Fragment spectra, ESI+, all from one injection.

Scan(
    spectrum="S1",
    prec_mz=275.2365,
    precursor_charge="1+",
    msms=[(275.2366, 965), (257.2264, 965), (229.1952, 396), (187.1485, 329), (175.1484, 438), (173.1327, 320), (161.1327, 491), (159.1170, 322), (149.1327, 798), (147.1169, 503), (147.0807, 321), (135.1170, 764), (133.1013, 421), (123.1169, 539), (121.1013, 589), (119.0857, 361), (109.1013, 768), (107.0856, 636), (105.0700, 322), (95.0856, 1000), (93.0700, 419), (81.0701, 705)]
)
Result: Composition C19H31O+; not identified further. Estimated probability 1.00. Retention 4.0 min.
Peak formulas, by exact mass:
- m/z 81.0701 C6H9+
- m/z 93.0700 C7H9+
- m/z 95.0856 C7H11+
- m/z 105.0700 C8H9+
- m/z 107.0856 C8H11+
- m/z 109.1013 C8H13+
- m/z 119.0857 C9H11+
- m/z 123.1169 C9H15+
- m/z 147.0807 C10H11O+
- m/z 149.1327 C11H17+
- m/z 161.1327 C12H17+
- m/z 173.1327 C13H17+
- m/z 175.1484 C13H19+
- m/z 187.1485 C14H19+ loss of C5H12O
- m/z 229.1952 C17H25+ loss of C2H6O
- m/z 257.2264 C19H29+ loss of H2O
- m/z 275.2366 precursor

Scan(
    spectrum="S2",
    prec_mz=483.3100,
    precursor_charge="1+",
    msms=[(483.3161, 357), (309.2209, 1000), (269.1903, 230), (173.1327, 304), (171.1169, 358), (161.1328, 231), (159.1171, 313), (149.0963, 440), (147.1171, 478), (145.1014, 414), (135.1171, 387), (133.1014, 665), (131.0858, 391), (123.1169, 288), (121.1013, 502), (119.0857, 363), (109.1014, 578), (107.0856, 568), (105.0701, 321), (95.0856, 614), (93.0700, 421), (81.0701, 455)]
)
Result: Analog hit: Alisol F 24-acetate | CC(=O)OC(C1CC(C)C2=C3CC(O)C4C5(C)CCC(=O)C(C)(C)C5CCC4(C)C3(C)CC2O1)C(C)(C)O | [M+H-H2O]+ | delta -30.0470 | -C2H6. 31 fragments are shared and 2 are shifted. That gives C30H43O5+. The scaffold is a hypothesis. Retention 4.0 min.
Peak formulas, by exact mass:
- m/z 81.0701 C6H9+
- m/z 93.0700 C7H9+
- m/z 95.0856 C7H11+
- m/z 105.0701 C8H9+
- m/z 107.0856 C8H11+
- m/z 109.1014 C8H13+
- m/z 119.0857 C9H11+
- m/z 123.1169 C9H15+
- m/z 131.0858 C10H11+
- m/z 149.0963 C10H13O+
- m/z 161.1328 C12H17+
- m/z 171.1169 C13H15+
- m/z 173.1327 C13H17+
- m/z 483.3161 precursor

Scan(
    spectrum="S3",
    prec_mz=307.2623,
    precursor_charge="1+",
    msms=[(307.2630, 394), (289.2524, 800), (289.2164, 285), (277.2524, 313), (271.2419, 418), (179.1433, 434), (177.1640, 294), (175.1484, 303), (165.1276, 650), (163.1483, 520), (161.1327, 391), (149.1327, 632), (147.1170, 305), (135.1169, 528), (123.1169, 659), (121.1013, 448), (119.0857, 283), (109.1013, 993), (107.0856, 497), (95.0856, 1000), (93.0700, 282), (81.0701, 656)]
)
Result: Composition C20H35O2+; not identified further. Estimated probability 1.00. Retention 4.0 min.
Peak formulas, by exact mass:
- m/z 81.0701 C6H9+
- m/z 93.0700 C7H9+
- m/z 95.0856 C7H11+
- m/z 107.0856 C8H11+
- m/z 109.1013 C8H13+
- m/z 119.0857 C9H11+
- m/z 123.1169 C9H15+
- m/z 149.1327 C11H17+
- m/z 161.1327 C12H17+
- m/z 163.1483 C12H19+
- m/z 165.1276 C11H17O+
- m/z 175.1484 C13H19+
- m/z 177.1640 C13H21+
- m/z 179.1433 C12H19O+
- m/z 271.2419 C20H31+ loss of 2 H2O
- m/z 277.2524 C19H33O+ loss of CH2O
- m/z 289.2524 C20H33O+ loss of H2O
- m/z 307.2630 precursor

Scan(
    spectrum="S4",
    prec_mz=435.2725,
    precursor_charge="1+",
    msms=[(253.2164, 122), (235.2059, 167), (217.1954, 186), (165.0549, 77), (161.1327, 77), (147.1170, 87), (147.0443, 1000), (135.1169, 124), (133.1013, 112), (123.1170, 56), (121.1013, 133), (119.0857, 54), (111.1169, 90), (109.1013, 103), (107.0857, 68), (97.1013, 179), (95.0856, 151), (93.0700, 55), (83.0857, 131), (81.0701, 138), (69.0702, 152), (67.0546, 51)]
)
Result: Likely formula C25H38O6 ([M+H]+, ion C25H39O6+). Estimated probability 0.95. Retention 4.0 min.
Peak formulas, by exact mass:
- m/z 67.0546 C5H7+
- m/z 69.0702 C5H9+
- m/z 81.0701 C6H9+
- m/z 83.0857 C6H11+
- m/z 93.0700 C7H9+
- m/z 95.0856 C7H11+
- m/z 97.1013 C7H13+
- m/z 107.0857 C8H11+
- m/z 109.1013 C8H13+
- m/z 111.1169 C8H15+
- m/z 119.0857 C9H11+
- m/z 123.1170 C9H15+
- m/z 147.0443 C9H7O2+
- m/z 161.1327 C12H17+
- m/z 165.0549 C9H9O3+
- m/z 217.1954 C16H25+
- m/z 235.2059 C16H27O+
- m/z 253.2164 C16H29O2+

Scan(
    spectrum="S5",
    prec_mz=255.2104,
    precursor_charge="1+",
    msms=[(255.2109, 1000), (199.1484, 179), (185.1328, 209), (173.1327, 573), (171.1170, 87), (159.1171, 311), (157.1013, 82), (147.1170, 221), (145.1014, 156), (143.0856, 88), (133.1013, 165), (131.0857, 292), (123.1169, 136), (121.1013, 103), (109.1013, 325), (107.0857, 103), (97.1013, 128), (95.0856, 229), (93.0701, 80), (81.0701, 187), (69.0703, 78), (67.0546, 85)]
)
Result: Composition C19H27+; not identified further. Estimated probability 1.00. Retention 4.0 min.
Peak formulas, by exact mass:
- m/z 67.0546 C5H7+
- m/z 69.0703 C5H9+
- m/z 81.0701 C6H9+
- m/z 93.0701 C7H9+
- m/z 95.0856 C7H11+
- m/z 97.1013 C7H13+
- m/z 107.0857 C8H11+
- m/z 109.1013 C8H13+
- m/z 123.1169 C9H15+
- m/z 131.0857 C10H11+
- m/z 143.0856 C11H11+
- m/z 157.1013 C12H13+ loss of C7H14
- m/z 171.1170 C13H15+ loss of C6H12
- m/z 173.1327 C13H17+ loss of C6H10
- m/z 185.1328 C14H17+ loss of C5H10
- m/z 199.1484 C15H19+ loss of C4H8
- m/z 255.2109 precursor

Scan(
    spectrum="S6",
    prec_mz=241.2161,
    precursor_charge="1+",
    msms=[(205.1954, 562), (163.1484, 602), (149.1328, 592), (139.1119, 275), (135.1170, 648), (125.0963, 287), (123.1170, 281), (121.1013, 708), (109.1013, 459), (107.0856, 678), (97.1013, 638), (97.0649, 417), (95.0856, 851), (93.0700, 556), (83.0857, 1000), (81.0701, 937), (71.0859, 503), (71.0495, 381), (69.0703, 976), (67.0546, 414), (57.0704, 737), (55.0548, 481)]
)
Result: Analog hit: 16-hydroxypalmitic acid | O=C(O)CCCCCCCCCCCCCCCO | [M+H-H2O]+ | delta -14.0157 | -CH2. (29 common, 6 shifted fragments) That gives C15H29O2+. Retention 4.0 min.
Peak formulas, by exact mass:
- m/z 55.0548 C4H7+
- m/z 57.0704 C4H9+
- m/z 67.0546 C5H7+
- m/z 69.0703 C5H9+
- m/z 71.0495 C4H7O+
- m/z 71.0859 C5H11+
- m/z 81.0701 C6H9+
- m/z 83.0857 C6H11+
- m/z 93.0700 C7H9+
- m/z 95.0856 C7H11+
- m/z 97.0649 C6H9O+
- m/z 97.1013 C7H13+
- m/z 107.0856 C8H11+
- m/z 109.1013 C8H13+
- m/z 123.1170 C9H15+
- m/z 125.0963 C8H13O+
- m/z 139.1119 C9H15O+
- m/z 163.1484 C12H19+ loss of C3H10O2
- m/z 205.1954 C15H25+ loss of 2 H2O

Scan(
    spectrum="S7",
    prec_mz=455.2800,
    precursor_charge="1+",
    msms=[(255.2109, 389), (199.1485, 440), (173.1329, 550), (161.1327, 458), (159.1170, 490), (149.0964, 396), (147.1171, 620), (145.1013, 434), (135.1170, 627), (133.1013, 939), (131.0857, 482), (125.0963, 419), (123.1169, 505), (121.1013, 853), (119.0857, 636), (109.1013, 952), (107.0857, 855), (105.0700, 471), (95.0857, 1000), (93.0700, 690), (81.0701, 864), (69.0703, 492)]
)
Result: Composition C28H39O5+; not identified further. Estimated probability 0.98. Retention 4.0 min.
Peak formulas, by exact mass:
- m/z 69.0703 C5H9+
- m/z 81.0701 C6H9+
- m/z 93.0700 C7H9+
- m/z 95.0857 C7H11+
- m/z 105.0700 C8H9+
- m/z 107.0857 C8H11+
- m/z 109.1013 C8H13+
- m/z 119.0857 C9H11+
- m/z 123.1169 C9H15+
- m/z 125.0963 C8H13O+
- m/z 131.0857 C10H11+
- m/z 149.0964 C10H13O+
- m/z 161.1327 C12H17+
- m/z 173.1329 C13H17+
- m/z 199.1485 C15H19+
- m/z 255.2109 C19H27+

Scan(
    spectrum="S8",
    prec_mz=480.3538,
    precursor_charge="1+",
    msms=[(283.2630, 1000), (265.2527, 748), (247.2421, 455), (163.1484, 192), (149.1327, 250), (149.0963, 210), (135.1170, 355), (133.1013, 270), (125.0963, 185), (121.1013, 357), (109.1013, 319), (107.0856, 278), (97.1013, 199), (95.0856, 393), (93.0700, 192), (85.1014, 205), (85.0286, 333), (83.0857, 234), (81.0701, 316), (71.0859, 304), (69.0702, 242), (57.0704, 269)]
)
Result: Likely formula C24H46O8 ([M+NH4]+, ion C24H50NO8+). Class: Fatty Acyls. Estimated probability 0.95. Retention 4.0 min.
Peak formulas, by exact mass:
- m/z 57.0704 C4H9+
- m/z 69.0702 C5H9+
- m/z 71.0859 C5H11+
- m/z 81.0701 C6H9+
- m/z 83.0857 C6H11+
- m/z 85.0286 C4H5O2+
- m/z 85.1014 C6H13+
- m/z 93.0700 C7H9+
- m/z 95.0856 C7H11+
- m/z 97.1013 C7H13+
- m/z 107.0856 C8H11+
- m/z 109.1013 C8H13+
- m/z 125.0963 C8H13O+
- m/z 149.0963 C10H13O+
- m/z 149.1327 C11H17+
- m/z 163.1484 C12H19+
- m/z 247.2421 C18H31+
- m/z 283.2630 C18H35O2+

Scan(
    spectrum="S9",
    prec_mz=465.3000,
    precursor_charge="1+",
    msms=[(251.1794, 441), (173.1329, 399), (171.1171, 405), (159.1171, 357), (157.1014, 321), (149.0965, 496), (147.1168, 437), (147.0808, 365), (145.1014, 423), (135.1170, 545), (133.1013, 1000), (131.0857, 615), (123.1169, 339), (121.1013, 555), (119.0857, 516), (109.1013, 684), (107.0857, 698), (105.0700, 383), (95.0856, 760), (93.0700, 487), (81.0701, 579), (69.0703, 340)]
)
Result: C30H41O4+ fits the precursor and fragments; [M+H]+ of C30H40O4. Structure not assigned. Retention 4.1 min.
Peak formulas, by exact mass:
- m/z 69.0703 C5H9+
- m/z 81.0701 C6H9+
- m/z 93.0700 C7H9+
- m/z 95.0856 C7H11+
- m/z 105.0700 C8H9+
- m/z 107.0857 C8H11+
- m/z 109.1013 C8H13+
- m/z 119.0857 C9H11+
- m/z 123.1169 C9H15+
- m/z 131.0857 C10H11+
- m/z 147.0808 C10H11O+
- m/z 149.0965 C10H13O+
- m/z 157.1014 C12H13+
- m/z 171.1171 C13H15+
- m/z 173.1329 C13H17+
- m/z 251.1794 C19H23+

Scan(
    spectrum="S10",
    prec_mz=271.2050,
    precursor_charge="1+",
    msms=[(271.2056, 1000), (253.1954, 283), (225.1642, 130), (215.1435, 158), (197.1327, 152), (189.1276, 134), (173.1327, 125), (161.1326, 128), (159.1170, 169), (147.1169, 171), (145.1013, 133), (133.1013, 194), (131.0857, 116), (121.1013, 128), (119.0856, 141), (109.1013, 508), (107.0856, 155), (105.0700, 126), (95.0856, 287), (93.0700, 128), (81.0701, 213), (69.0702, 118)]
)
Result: Composition C19H27O+; not identified further. Estimated probability 1.00. Retention 4.1 min.
Peak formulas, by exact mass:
- m/z 69.0702 C5H9+
- m/z 81.0701 C6H9+
- m/z 93.0700 C7H9+
- m/z 95.0856 C7H11+
- m/z 105.0700 C8H9+
- m/z 107.0856 C8H11+
- m/z 109.1013 C8H13+
- m/z 119.0856 C9H11+
- m/z 131.0857 C10H11+
- m/z 161.1326 C12H17+
- m/z 173.1327 C13H17+ loss of C6H10O
- m/z 189.1276 C13H17O+ loss of C6H10
- m/z 197.1327 C15H17+ loss of C4H10O
- m/z 215.1435 C15H19O+ loss of C4H8
- m/z 225.1642 C17H21+ loss of C2H6O
- m/z 253.1954 C19H25+ loss of H2O
- m/z 271.2056 precursor

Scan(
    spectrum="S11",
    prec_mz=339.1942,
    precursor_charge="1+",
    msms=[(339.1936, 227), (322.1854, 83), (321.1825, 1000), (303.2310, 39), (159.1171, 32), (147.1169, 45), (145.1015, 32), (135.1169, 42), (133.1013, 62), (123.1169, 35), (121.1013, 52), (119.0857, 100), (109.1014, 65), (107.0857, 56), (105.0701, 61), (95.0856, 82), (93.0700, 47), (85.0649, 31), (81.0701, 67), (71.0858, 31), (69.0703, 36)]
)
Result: Likely formula C20H28O3 ([M+Na]+, ion C20H28NaO3+). Estimated probability 0.94. Retention 4.1 min.
Peak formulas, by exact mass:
- m/z 81.0701 C6H9+
- m/z 93.0700 C7H9+
- m/z 95.0856 C7H11+
- m/z 105.0701 C8H9+
- m/z 107.0857 C8H11+
- m/z 109.1014 C8H13+
- m/z 119.0857 C9H11+
- m/z 321.1825 C20H26NaO2+ loss of H2O
- m/z 339.1936 precursor

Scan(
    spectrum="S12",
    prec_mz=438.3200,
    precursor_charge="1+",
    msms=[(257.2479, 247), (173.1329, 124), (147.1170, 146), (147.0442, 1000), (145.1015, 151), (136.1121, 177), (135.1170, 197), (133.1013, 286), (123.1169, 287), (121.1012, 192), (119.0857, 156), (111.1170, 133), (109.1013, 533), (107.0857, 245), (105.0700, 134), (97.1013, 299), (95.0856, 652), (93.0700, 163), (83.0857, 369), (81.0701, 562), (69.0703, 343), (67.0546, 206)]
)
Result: Likely formula C25H40O5 ([M+NH4]+, ion C25H44NO5+). Estimated probability 0.95. Retention 4.1 min.
Peak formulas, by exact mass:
- m/z 67.0546 C5H7+
- m/z 69.0703 C5H9+
- m/z 81.0701 C6H9+
- m/z 83.0857 C6H11+
- m/z 93.0700 C7H9+
- m/z 95.0856 C7H11+
- m/z 97.1013 C7H13+
- m/z 105.0700 C8H9+
- m/z 107.0857 C8H11+
- m/z 109.1013 C8H13+
- m/z 111.1170 C8H15+
- m/z 119.0857 C9H11+
- m/z 123.1169 C9H15+
- m/z 147.0442 C9H7O2+
- m/z 173.1329 C13H17+
- m/z 257.2479 C16H33O2+

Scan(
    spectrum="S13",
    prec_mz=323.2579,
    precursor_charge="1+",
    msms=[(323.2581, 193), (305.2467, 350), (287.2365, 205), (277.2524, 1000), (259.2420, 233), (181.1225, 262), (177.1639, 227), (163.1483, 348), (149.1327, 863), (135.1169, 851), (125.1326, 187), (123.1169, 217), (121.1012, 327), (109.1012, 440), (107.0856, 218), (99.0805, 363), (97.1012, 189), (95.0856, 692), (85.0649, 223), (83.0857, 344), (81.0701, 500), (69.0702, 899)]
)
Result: Likely formula C20H34O3 ([M+H]+, ion C20H35O3+). Class: Prenol lipids. Estimated probability 0.87. Retention 4.1 min.
Chance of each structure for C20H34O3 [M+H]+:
- Imbricatolic Acid, C=C1CCC2C(C)(C(=O)O)CCCC2(C)C1CCC(C)CCO, p=13%
- other, p=87%
Peak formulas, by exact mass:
- m/z 69.0702 C5H9+
- m/z 81.0701 C6H9+
- m/z 83.0857 C6H11+
- m/z 85.0649 C5H9O+
- m/z 95.0856 C7H11+
- m/z 97.1012 C7H13+
- m/z 99.0805 C6H11O+
- m/z 107.0856 C8H11+
- m/z 109.1012 C8H13+
- m/z 123.1169 C9H15+
- m/z 125.1326 C9H17+
- m/z 149.1327 C11H17+
- m/z 163.1483 C12H19+
- m/z 177.1639 C13H21+
- m/z 181.1225 C11H17O2+
- m/z 259.2420 C19H31+ loss of CH2O2 + H2O
- m/z 277.2524 C19H33O+ loss of CH2O2
- m/z 287.2365 C20H31O+ loss of 2 H2O
- m/z 305.2467 C20H33O2+ loss of H2O
- m/z 323.2581 precursor

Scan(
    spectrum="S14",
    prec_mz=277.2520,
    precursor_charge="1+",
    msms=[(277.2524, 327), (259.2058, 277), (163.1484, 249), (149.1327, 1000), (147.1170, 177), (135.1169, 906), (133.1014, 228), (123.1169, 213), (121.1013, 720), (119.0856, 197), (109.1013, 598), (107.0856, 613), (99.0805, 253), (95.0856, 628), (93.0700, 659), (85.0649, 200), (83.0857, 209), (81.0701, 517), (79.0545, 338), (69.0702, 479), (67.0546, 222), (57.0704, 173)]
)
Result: Composition C19H33O+; not identified further. Estimated probability 1.00. Retention 4.1 min.
Chance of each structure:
- CCCCCC(O)C=CC=CCCCCCCCC(C)=O as [M+H-H2O]+ (in silico), p=12%
- 5alpha-Androstan-3beta-ol, CC12CCCC1C1CCC3CC(O)CCC3(C)C1CC2 as [M+H]+, p=3%
- other, p=85%
Peak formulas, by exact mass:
- m/z 57.0704 C4H9+
- m/z 67.0546 C5H7+
- m/z 69.0702 C5H9+
- m/z 79.0545 C6H7+
- m/z 81.0701 C6H9+
- m/z 83.0857 C6H11+
- m/z 85.0649 C5H9O+
- m/z 93.0700 C7H9+
- m/z 95.0856 C7H11+
- m/z 99.0805 C6H11O+
- m/z 107.0856 C8H11+
- m/z 109.1013 C8H13+
- m/z 119.0856 C9H11+
- m/z 123.1169 C9H15+
- m/z 149.1327 C11H17+
- m/z 163.1484 C12H19+
- m/z 277.2524 precursor

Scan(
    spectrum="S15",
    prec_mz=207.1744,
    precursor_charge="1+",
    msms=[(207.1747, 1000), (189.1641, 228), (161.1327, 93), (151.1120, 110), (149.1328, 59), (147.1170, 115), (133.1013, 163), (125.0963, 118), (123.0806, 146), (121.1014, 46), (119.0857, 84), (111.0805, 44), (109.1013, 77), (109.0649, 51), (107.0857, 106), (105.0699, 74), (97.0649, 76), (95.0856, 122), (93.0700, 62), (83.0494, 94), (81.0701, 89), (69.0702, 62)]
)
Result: Composition C14H23O+; not identified further. Estimated probability 1.00. Retention 4.2 min.
Peak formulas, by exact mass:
- m/z 69.0702 C5H9+
- m/z 81.0701 C6H9+
- m/z 83.0494 C5H7O+
- m/z 93.0700 C7H9+
- m/z 95.0856 C7H11+
- m/z 97.0649 C6H9O+
- m/z 105.0699 C8H9+
- m/z 107.0857 C8H11+
- m/z 109.0649 C7H9O+ loss of C7H14
- m/z 109.1013 C8H13+ loss of C6H10O
- m/z 111.0805 C7H11O+ loss of C7H12
- m/z 119.0857 C9H11+ loss of C5H12O
- m/z 123.0806 C8H11O+ loss of C6H12
- m/z 125.0963 C8H13O+ loss of C6H10
- m/z 149.1328 C11H17+ loss of C3H6O
- m/z 151.1120 C10H15O+ loss of C4H8
- m/z 161.1327 C12H17+ loss of C2H6O
- m/z 189.1641 C14H21+ loss of H2O
- m/z 207.1747 precursor

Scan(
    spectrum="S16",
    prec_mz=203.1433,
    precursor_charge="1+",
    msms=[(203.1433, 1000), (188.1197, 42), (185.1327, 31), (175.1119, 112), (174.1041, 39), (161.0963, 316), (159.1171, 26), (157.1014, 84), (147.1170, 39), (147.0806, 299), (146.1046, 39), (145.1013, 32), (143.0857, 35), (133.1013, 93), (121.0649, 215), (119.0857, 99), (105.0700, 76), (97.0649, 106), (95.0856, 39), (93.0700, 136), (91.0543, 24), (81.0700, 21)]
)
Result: Composition C14H19O+; not identified further. Estimated probability 1.00. Retention 4.2 min.
Peak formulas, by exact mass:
- m/z 81.0700 C6H9+
- m/z 91.0543 C7H7+
- m/z 93.0700 C7H9+
- m/z 95.0856 C7H11+
- m/z 97.0649 C6H9O+
- m/z 105.0700 C8H9+ loss of C6H10O
- m/z 119.0857 C9H11+ loss of C5H8O
- m/z 121.0649 C8H9O+ loss of C6H10
- m/z 143.0857 C11H11+ loss of C3H8O
- m/z 147.0806 C10H11O+ loss of C4H8
- m/z 157.1014 C12H13+ loss of C2H6O
- m/z 161.0963 C11H13O+ loss of C3H6
- m/z 174.1041 C12H14O+•
- m/z 175.1119 C12H15O+ loss of C2H4
- m/z 185.1327 C14H17+ loss of H2O
- m/z 188.1197 C13H16O+•
- m/z 203.1433 precursor

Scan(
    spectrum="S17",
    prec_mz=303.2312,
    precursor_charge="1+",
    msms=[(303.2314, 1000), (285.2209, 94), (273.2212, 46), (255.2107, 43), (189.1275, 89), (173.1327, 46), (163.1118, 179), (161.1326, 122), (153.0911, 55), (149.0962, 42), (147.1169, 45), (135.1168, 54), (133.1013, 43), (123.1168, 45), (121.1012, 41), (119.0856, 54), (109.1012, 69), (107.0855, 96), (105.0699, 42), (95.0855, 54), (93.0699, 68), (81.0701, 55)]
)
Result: Composition C20H31O2+; not identified further. Estimated probability 1.00. Retention 4.2 min.
Peak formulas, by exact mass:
- m/z 81.0701 C6H9+
- m/z 93.0699 C7H9+
- m/z 95.0855 C7H11+
- m/z 105.0699 C8H9+
- m/z 107.0855 C8H11+
- m/z 109.1012 C8H13+
- m/z 119.0856 C9H11+
- m/z 123.1168 C9H15+
- m/z 149.0962 C10H13O+
- m/z 153.0911 C9H13O2+
- m/z 161.1326 C12H17+
- m/z 163.1118 C11H15O+
- m/z 173.1327 C13H17+
- m/z 189.1275 C13H17O+
- m/z 255.2107 C19H27+ loss of CH4O2
- m/z 273.2212 C19H29O+ loss of CH2O
- m/z 285.2209 C20H29O+ loss of H2O
- m/z 303.2314 precursor

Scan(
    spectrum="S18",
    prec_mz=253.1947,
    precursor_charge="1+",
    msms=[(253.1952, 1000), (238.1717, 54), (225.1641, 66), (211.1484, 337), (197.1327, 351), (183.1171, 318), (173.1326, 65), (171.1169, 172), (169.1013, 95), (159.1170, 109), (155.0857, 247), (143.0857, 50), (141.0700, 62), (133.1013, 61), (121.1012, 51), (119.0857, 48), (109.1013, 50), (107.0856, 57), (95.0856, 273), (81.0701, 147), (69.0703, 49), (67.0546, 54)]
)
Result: Composition C19H25+; not identified further. Estimated probability 1.00. Retention 4.2 min.
Peak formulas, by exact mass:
- m/z 67.0546 C5H7+
- m/z 69.0703 C5H9+
- m/z 81.0701 C6H9+
- m/z 95.0856 C7H11+
- m/z 107.0856 C8H11+
- m/z 109.1013 C8H13+
- m/z 119.0857 C9H11+
- m/z 141.0700 C11H9+
- m/z 143.0857 C11H11+
- m/z 155.0857 C12H11+ loss of C7H14
- m/z 169.1013 C13H13+ loss of C6H12
- m/z 171.1169 C13H15+ loss of C6H10
- m/z 173.1326 C13H17+ loss of C6H8
- m/z 183.1171 C14H15+ loss of C5H10
- m/z 197.1327 C15H17+ loss of C4H8
- m/z 211.1484 C16H19+ loss of C3H6
- m/z 225.1641 C17H21+ loss of C2H4
- m/z 238.1717 C18H22+•
- m/z 253.1952 precursor

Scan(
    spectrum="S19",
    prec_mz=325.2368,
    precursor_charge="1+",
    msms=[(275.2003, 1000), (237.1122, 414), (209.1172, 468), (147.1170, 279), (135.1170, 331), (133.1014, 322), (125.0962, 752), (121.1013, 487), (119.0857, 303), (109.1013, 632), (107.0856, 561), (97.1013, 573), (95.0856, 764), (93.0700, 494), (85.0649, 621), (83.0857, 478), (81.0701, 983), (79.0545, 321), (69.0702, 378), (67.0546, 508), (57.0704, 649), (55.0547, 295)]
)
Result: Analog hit: FA 18:2;O | [M+H]+ | delta +27.9949 | +CO. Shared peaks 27, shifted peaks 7. Formula C19H32O4, [M+H]+. The scaffold is a hypothesis. Retention 4.2 min.
Peak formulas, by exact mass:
- m/z 55.0547 C4H7+
- m/z 57.0704 C4H9+
- m/z 67.0546 C5H7+
- m/z 69.0702 C5H9+
- m/z 79.0545 C6H7+
- m/z 81.0701 C6H9+
- m/z 83.0857 C6H11+
- m/z 85.0649 C5H9O+
- m/z 93.0700 C7H9+
- m/z 95.0856 C7H11+
- m/z 97.1013 C7H13+
- m/z 107.0856 C8H11+
- m/z 109.1013 C8H13+
- m/z 119.0857 C9H11+
- m/z 125.0962 C8H13O+

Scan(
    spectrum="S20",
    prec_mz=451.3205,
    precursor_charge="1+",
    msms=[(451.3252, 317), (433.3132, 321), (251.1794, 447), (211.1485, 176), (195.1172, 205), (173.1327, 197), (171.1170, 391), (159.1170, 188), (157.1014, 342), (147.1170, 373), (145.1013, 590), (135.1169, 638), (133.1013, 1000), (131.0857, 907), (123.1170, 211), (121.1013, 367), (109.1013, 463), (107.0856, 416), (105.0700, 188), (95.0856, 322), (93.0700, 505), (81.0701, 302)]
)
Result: Composition C30H43O3+; not identified further. Estimated probability 0.99. Retention 4.2 min.
Peak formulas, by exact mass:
- m/z 81.0701 C6H9+
- m/z 93.0700 C7H9+
- m/z 95.0856 C7H11+
- m/z 105.0700 C8H9+
- m/z 107.0856 C8H11+
- m/z 109.1013 C8H13+
- m/z 123.1170 C9H15+
- m/z 131.0857 C10H11+
- m/z 157.1014 C12H13+
- m/z 171.1170 C13H15+
- m/z 173.1327 C13H17+
- m/z 195.1172 C15H15+
- m/z 211.1485 C16H19+
- m/z 251.1794 C19H23+
- m/z 451.3252 precursor

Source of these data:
Source given for the study: environmental samples
Instrument: Q Exactive
Preparation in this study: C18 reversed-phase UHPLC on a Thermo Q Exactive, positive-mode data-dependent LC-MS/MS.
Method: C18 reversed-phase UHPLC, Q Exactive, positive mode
Dataset: EMP 500 Metabolomics
MassIVE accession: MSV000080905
